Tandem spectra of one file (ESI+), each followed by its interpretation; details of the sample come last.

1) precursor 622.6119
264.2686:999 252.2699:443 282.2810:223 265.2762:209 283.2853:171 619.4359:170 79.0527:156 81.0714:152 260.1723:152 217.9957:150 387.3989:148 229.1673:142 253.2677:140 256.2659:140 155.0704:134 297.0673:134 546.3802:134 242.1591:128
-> Fragments are those of a ceramide. Mass fits Cer 18:1;O2/22:0, C40H79NO3, as [M+H]+. Elutes at 10.4 min.
Assigned peaks: 155.0704 = C8H11O3+ | 252.2699 = C17H34N+ | 264.2686 = C18H34N+

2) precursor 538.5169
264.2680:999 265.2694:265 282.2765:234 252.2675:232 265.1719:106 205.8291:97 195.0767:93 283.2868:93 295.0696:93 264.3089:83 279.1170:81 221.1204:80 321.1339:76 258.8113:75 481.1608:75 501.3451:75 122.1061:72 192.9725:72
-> [M+H]+ of Cer 18:1;O2/16:0, C34H67NO3 (rule-based lipid annotation). Elutes at 7.8 min.
Assigned peaks: 252.2675 = C17H34N+ | 264.2680 = C18H34N+ | 282.2765 = C18H36NO+

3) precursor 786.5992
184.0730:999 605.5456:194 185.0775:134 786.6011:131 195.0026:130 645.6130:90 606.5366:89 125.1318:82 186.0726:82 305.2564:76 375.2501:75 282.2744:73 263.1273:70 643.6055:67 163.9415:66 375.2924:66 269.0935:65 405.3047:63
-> Level 3: PC 36:2 | C44H84NO8P | [M+H]+. Sum composition; the individual chains are not resolved. Elutes at 8.9 min.
Assigned peaks: 125.1318 = C9H17+ | 184.0730 = C5H15NO4P+ | 263.1273 = C15H19O4+ | 375.2501 = C23H35O4+ | 643.6055 = C43H79O3+ | 786.6011 = C44H85NO8P+ precursor

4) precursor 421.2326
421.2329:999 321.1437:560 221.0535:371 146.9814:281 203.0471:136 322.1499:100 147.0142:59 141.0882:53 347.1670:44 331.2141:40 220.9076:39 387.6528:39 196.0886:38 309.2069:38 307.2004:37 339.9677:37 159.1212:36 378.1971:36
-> Tentative: Tri(butoxyethyl)phosphate (C18H39O7P, [M+Na]+), CCCCOCCOP(=O)(OCCOCCCC)OCCOCCCC, or a close isomer. Class: Organic acids and derivatives / Organic phosphoric acids and derivatives. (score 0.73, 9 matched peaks). Elutes at 7.2 min.
Assigned peaks: 141.0882 = C6H14NaO2+ | 146.9814 = C2H5NaO4P+ | 221.0535 = C6H15NaO5P+ | 321.1437 = C12H27NaO6P+

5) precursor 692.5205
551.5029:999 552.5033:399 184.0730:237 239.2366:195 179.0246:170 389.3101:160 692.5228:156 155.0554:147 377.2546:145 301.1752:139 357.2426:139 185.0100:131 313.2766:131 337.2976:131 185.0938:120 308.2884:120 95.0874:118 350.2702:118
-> The ion is C37H75NO8P+. Likely class: Glycerophospholipids. (p = 1.00). Elutes at 8.7 min.
Assigned peaks: 184.0730 = C5H15NO4P+ | 185.0938 = C6H18O4P+ | 239.2366 = C16H31O+ | 301.1752 = C12H30O6P+ | 313.2766 = C22H35N+• | 350.2702 = C21H36NO3+ | 357.2426 = C23H33O3+ | 551.5029 = C35H67O4+ | 692.5228 = C37H75NO8P+ precursor

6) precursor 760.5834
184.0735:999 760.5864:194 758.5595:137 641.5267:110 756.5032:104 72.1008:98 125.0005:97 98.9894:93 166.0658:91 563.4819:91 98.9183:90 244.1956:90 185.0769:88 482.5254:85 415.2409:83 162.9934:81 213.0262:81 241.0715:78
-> Lipid: PC 34:1 (C42H82NO8P, [M+H]+). Elutes at 12.8 min.
Assigned peaks: 125.0005 = C2H6O4P+ | 166.0658 = C12H8N+ | 184.0735 = C5H15NO4P+ | 482.5254 = C32H68NO+ | 641.5267 = C38H74O5P+ | 760.5864 = C42H83NO8P+ precursor

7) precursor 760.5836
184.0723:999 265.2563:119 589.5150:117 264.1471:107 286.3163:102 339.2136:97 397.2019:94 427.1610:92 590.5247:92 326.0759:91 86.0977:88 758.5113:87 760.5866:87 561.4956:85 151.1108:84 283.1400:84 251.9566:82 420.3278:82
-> Fragments are those of a phosphatidylcholine. Mass fits PC 34:1, C42H82NO8P, as [M+H]+. Elutes at 7.9 min.
Assigned peaks: 151.1108 = C10H15O+ | 184.0723 = C5H15NO4P+ | 339.2136 = C19H31O5+ | 589.5150 = C38H69O4+ | 760.5866 = C42H83NO8P+ precursor

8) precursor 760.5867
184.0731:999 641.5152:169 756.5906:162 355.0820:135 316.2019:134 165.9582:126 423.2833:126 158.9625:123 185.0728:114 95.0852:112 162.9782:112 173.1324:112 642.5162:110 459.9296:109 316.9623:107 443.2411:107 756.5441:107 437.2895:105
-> [M+H]+ of PC 34:1, C42H82NO8P (rule-based lipid annotation). Sum composition; the individual chains are not resolved. Elutes at 12.9 min.
Assigned peaks: 95.0852 = C7H11+ | 162.9782 = C4H4O5P+ | 173.1324 = C13H17+ | 184.0731 = C5H15NO4P+ | 316.2019 = C16H31NO3P+ | 642.5162 = C37H73NO5P+

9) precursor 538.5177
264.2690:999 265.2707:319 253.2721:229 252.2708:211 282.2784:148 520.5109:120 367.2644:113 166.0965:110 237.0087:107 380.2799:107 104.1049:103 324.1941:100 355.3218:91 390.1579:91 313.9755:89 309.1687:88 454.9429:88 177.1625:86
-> Fragments are those of a ceramide. Mass fits Cer 18:1;O2/16:0, C34H67NO3, as [M+H]+. Elutes at 7.9 min.
Assigned peaks: 177.1625 = C13H21+ | 264.2690 = C18H34N+ | 282.2784 = C18H36NO+ | 355.3218 = C22H43O3+ | 520.5109 = C34H66NO2+

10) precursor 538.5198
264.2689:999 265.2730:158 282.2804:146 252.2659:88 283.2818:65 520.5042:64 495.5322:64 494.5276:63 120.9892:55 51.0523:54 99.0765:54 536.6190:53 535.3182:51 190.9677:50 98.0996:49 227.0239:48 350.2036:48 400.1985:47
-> Head-group and chain ions give ceramide: Cer 18:1;O2/16:0, C34H67NO3, [M+H]+. Double-bond positions are not determined. Elutes at 13.1 min.
Assigned peaks: 264.2689 = C18H34N+ | 282.2804 = C18H36NO+ | 494.5276 = C33H68NO+ | 520.5042 = C34H66NO2+

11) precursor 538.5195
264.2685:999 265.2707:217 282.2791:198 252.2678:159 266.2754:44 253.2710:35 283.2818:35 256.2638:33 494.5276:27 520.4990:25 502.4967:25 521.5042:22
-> Head-group and chain ions give ceramide: Cer 18:1;O2/16:0, C34H67NO3, [M+H]+. Elutes at 13.1 min.
Assigned peaks: 252.2678 = C17H34N+ | 264.2685 = C18H34N+ | 282.2791 = C18H36NO+

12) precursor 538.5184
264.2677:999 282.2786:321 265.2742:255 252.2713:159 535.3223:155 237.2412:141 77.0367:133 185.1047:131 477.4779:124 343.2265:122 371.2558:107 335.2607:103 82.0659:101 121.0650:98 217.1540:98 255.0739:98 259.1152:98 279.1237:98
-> Lipid: Cer 18:1;O2/16:0 (C34H67NO3, [M+H]+). Elutes at 8.1 min.
Assigned peaks: 82.0659 = C5H8N+ | 121.0650 = C8H9O+ | 264.2677 = C18H34N+ | 282.2786 = C18H36NO+

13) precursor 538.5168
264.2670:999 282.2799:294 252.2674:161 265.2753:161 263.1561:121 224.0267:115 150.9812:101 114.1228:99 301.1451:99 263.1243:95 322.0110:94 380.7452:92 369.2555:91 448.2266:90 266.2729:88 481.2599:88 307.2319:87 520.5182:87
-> Level 3: Cer 18:1;O2/16:0 | C34H67NO3 | [M+H]+. Elutes at 7.6 min.
Assigned peaks: 252.2674 = C17H34N+ | 264.2670 = C18H34N+ | 282.2799 = C18H36NO+

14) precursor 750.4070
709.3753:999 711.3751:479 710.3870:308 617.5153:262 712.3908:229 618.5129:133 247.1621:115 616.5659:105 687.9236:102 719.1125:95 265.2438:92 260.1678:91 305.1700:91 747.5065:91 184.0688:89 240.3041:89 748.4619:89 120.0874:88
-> Best formula C42H49F2N9O2 as [M+H]+; not identified further. Elutes at 13.0 min.
Assigned peaks: 260.1678 = C11H20F2N5+ | 709.3753 = C40H47F2N8O2+ | 710.3870 = C40H48F2N8O2+•

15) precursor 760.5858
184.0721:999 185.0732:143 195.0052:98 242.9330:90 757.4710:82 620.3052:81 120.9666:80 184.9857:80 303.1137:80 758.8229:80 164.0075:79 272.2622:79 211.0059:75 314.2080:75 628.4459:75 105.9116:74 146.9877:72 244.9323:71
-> Lipid: PC 34:1 (C42H82NO8P, [M+H]+). Only the total of carbons and double bonds is known. Elutes at 12.3 min.
Assigned peaks: 184.0721 = C5H15NO4P+ | 184.9857 = C3H6O7P+ | 195.0052 = C5H8O6P+ | 303.1137 = C17H20O3P+ | 314.2080 = C13H33NO5P+

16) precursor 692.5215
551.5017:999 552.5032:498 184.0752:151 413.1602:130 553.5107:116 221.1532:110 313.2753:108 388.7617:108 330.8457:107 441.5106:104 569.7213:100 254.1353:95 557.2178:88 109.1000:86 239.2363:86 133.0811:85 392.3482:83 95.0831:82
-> The ion is C37H75NO8P+. Likely class: Glycerophospholipids. (p = 0.99). Elutes at 9.2 min.
Assigned peaks: 109.1000 = C8H13+ | 184.0752 = C12H10NO+ | 221.1532 = C14H21O2+ | 239.2363 = C16H31O+ | 551.5017 = C35H67O4+

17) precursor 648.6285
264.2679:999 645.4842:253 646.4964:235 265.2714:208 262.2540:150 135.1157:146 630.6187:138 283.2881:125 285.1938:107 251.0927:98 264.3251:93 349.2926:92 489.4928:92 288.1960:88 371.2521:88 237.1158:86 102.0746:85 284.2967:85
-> Lipid: Cer 18:1;O2/24:1 (C42H81NO3, [M+H]+). Elutes at 10.2 min.
Assigned peaks: 135.1157 = C10H15+ | 262.2540 = C18H32N+ | 264.2679 = C18H34N+ | 630.6187 = C42H80NO2+

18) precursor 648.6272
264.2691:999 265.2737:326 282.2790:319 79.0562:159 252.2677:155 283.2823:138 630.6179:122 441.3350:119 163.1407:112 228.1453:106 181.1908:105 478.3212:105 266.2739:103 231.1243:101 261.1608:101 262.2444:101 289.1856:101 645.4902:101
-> ceramide; Cer 18:1;O2/24:1; C42H81NO3; [M+H]+. Double-bond positions are not determined. Elutes at 10.1 min.
Assigned peaks: 252.2677 = C17H34N+ | 264.2691 = C18H34N+ | 282.2790 = C18H36NO+ | 630.6179 = C42H80NO2+

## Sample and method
Sample origin: Pseudomonas aeruginosa
MS platform: maXis
Study design: Pseudomonas aeruginosa strains were grown as cultures with or without bicarbonate, and the agar medium was sampled at positions through its depth and width (3D sectioning) for metabolomics. The design compares several strains (PAO1, PA14, and two cystic fibrosis isolates) with and without bicarbonate, along with medium controls.
Strain: PACF09
Treatment: no bicarbonate (control)
Study: Bicarbonate and Pseudomonas 3D
